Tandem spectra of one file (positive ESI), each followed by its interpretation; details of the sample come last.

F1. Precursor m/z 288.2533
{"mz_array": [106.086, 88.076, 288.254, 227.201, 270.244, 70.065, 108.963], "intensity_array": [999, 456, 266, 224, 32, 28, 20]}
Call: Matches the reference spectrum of Lauryl diethanolamide. Formula C16H33NO3, ion [M+H]+, structure C(CCCCCCCCC)CC(=O)N(CCO)CCO. Chain, branch and double-bond positions are not determined. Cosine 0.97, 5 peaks.
Peaks: m/z 288.254 C16H34NO3+ (precursor); m/z 270.244 C16H32NO2+ (H2O lost); m/z 227.201 C14H27O2+ (C2H7NO lost); m/z 106.086 C4H12NO2+ (C12H22O lost); m/z 88.076 C4H10NO+; m/z 70.065 C4H8N+

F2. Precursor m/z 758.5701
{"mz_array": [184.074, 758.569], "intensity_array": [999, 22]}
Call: Ion C42H81NO8P+, likely [M+H]+ of C42H80NO8P; structure open. Class: Glycerophospholipids.
Peaks: m/z 758.569 C42H81NO8P+ (precursor); m/z 184.074 C5H15NO4P+

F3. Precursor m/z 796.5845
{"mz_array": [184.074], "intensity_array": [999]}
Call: The ion is C45H83NO8P+. Class: Glycerophospholipids.
Peaks: m/z 184.074 C5H15NO4P+

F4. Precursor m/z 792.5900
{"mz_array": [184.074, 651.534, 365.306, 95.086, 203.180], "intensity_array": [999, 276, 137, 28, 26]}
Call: Lipid: PC O-38:6 (C46H82NO7P, [M+H]+).
Peaks: m/z 365.306 C23H41O3+; m/z 184.074 C5H15NO4P+

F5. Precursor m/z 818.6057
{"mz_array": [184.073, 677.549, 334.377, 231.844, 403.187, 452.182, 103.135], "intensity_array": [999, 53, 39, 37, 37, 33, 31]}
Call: Level 3: PC O-40:7 | C48H84NO7P | [M+H]+.
Peaks: m/z 184.073 C5H15NO4P+

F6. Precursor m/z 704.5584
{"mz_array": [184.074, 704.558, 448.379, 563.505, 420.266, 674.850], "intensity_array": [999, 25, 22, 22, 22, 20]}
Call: Level 3: PC O-31:1 | C39H78NO7P | [M+H]+.
Peaks: m/z 704.558 C39H79NO7P+ (precursor); m/z 184.074 C5H15NO4P+

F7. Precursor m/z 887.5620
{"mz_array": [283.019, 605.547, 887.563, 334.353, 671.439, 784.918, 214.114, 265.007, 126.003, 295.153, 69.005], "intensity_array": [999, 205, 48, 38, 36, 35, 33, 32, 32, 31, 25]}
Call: Ion C45H85NaO13P+, likely [M+Na]+ of C45H85O13P; structure open. Class: Glycerophospholipids.
Peaks: m/z 887.563 C45H85NaO13P+ (precursor); m/z 605.547 C37H74NaO4+; m/z 283.019 C6H13NaO9P+

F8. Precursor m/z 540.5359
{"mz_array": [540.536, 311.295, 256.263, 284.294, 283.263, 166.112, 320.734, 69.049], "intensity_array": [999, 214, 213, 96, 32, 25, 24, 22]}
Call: The ion is C34H70NO3+.
Peaks: m/z 540.536 C34H70NO3+ (precursor); m/z 311.295 C20H39O2+; m/z 284.294 C18H38NO+; m/z 283.263 C18H35O2+

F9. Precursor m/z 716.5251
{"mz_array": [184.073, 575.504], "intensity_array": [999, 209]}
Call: The ion is C39H75NO8P+. Class: Glycerophospholipids.
Peaks: m/z 575.504 C37H67O4+ (C2H8NO4P lost); m/z 184.073 C5H15NO4P+

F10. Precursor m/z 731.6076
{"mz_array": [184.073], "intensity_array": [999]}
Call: The ion is C41H84N2O6P+. Class: Sphingolipids.
Peaks: m/z 184.073 C5H15NO4P+

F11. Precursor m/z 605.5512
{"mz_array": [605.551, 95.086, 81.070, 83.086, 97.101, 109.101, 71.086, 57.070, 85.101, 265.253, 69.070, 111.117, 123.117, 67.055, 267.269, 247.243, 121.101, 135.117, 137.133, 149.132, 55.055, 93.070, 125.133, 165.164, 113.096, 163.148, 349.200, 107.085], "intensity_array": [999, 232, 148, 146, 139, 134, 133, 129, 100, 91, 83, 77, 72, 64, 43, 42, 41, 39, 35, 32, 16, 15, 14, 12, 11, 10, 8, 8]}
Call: The ion is C39H73O4+. Class: Glycerolipids.
Peaks: m/z 605.551 C39H73O4+ (precursor); m/z 267.269 C18H35O+; m/z 265.253 C18H33O+; m/z 247.243 C18H31+; m/z 165.164 C12H21+; m/z 163.148 C12H19+; m/z 149.132 C11H17+; m/z 137.133 C10H17+; m/z 135.117 C10H15+; m/z 125.133 C9H17+; m/z 123.117 C9H15+; m/z 121.101 C9H13+; m/z 113.096 C7H13O+; m/z 111.117 C8H15+; m/z 109.101 C8H13+; m/z 97.101 C7H13+; m/z 95.086 C7H11+; m/z 93.070 C7H9+; m/z 85.101 C6H13+; m/z 83.086 C6H11+; m/z 81.070 C6H9+; m/z 71.086 C5H11+; m/z 69.070 C5H9+; m/z 67.055 C5H7+; m/z 57.070 C4H9+; m/z 55.055 C4H7+

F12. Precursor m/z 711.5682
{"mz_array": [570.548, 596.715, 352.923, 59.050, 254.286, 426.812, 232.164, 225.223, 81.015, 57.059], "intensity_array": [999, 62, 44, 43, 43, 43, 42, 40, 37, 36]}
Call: Not annotated.

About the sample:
Species: Homo sapiens
Acquired on: Thermo Q Exactive Orbitrap
Study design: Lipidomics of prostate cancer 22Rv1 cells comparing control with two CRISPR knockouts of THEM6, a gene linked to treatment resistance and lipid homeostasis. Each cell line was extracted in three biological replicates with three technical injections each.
This injection: material: prostate cancer cells; genotype: THEM6 knockout 2 (CRISPR); strain: 22Rv1; extract: butanol-methanol 1:1; condition: 22rv1_T6_KO2
Dataset: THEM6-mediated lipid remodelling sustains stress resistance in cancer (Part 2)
